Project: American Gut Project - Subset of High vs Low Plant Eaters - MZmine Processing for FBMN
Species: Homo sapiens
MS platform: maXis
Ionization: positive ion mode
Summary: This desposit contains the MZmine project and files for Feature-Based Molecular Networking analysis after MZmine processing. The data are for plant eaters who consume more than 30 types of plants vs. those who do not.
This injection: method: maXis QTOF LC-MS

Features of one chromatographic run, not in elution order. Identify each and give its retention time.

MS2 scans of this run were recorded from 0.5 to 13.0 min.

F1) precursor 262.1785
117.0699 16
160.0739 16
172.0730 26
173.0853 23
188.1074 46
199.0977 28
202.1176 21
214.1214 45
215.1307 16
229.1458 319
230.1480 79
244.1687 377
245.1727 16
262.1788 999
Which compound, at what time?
Ion C16H24NO2+, likely [M+H]+ of C16H23NO2; structure open. Retention time: 4.2 min.

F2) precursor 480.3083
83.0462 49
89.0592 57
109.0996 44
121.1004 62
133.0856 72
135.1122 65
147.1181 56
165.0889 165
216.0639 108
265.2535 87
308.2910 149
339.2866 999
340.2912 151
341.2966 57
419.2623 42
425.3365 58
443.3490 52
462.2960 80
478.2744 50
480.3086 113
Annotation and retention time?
Fragment formulas: 339.2866 C21H39O3+, 308.2910 C20H38NO+, 165.0889 C10H13O2+. Fragments are those of a lysophosphatidylethanolamine. Mass fits LPE 18:1, C23H46NO7P, as [M+H]+. The chain is known only by its carbons and double bonds. Retention time: 4.4 min.

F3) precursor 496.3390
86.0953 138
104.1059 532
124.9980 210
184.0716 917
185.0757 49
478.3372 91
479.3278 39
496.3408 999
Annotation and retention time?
Assigned ions: 184.0716 C5H15NO4P+, 124.9980 C2H6O4P+, 104.1059 C5H14NO+, 86.0953 C5H12N+. Level 3: LPC 16:0 | C24H50NO7P | [M+H]+. The spectrum gives chain length, not branching or attachment site. Retention time: 4.5 min.

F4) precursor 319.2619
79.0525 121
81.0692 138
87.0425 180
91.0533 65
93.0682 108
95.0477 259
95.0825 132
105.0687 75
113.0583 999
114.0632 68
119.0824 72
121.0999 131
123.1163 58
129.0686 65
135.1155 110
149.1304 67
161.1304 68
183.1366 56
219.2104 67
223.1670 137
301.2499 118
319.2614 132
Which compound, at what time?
Assigned ions: 223.1670 C14H23O2+, 121.0999 C9H13+, 113.0583 C6H9O2+, 95.0477 C6H7O+, 87.0425 C4H7O2+, 81.0692 C6H9+. Composition C21H35O2+; not identified further. Retention time: 5.0 min.

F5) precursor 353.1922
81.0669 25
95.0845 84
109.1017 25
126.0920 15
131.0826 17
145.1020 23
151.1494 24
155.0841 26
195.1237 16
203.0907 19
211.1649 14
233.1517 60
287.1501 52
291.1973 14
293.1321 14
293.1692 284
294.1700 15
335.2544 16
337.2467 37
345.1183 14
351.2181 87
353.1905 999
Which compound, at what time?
Peaks explained: 293.1692 C15H26NaO4+, 95.0845 C7H11+. Ion C17H30NaO6+, likely [M+Na]+ of C17H30O6; structure open. Retention time: 3.9 min.
Possible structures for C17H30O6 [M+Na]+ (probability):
- (3,7-diacetyloxy-2,8-dimethylnonan-5-yl) acetate, CC(=O)OC(CC(OC(C)=O)C(C)C)CC(OC(C)=O)C(C)C, p=0.11
- 2,2-bis(acetyloxymethyl)nonyl acetate, CCCCCCCC(COC(C)=O)(COC(C)=O)COC(C)=O, p=0.11
- none of these, p=0.78

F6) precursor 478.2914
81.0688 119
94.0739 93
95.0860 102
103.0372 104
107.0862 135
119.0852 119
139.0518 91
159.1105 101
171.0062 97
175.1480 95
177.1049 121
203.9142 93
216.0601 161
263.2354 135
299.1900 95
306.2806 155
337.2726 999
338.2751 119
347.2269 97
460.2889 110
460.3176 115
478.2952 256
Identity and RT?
Main product ions: 337.2726 C21H37O3+, 263.2354 C18H31O+, 216.0601 C5H15NO6P+, 81.0688 C6H9+. Lipid: LPE 18:2 (C23H44NO7P, [M+H]+). The chain is known only by its carbons and double bonds. Retention time: 4.1 min.

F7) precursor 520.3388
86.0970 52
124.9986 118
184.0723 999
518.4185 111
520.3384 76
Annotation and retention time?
Peaks explained: 184.0723 C5H15NO4P+, 124.9986 C2H6O4P+, 86.0970 C5H12N+. Level 3: LPC 18:2 | C26H50NO7P | [M+H]+. Retention time: 4.1 min.
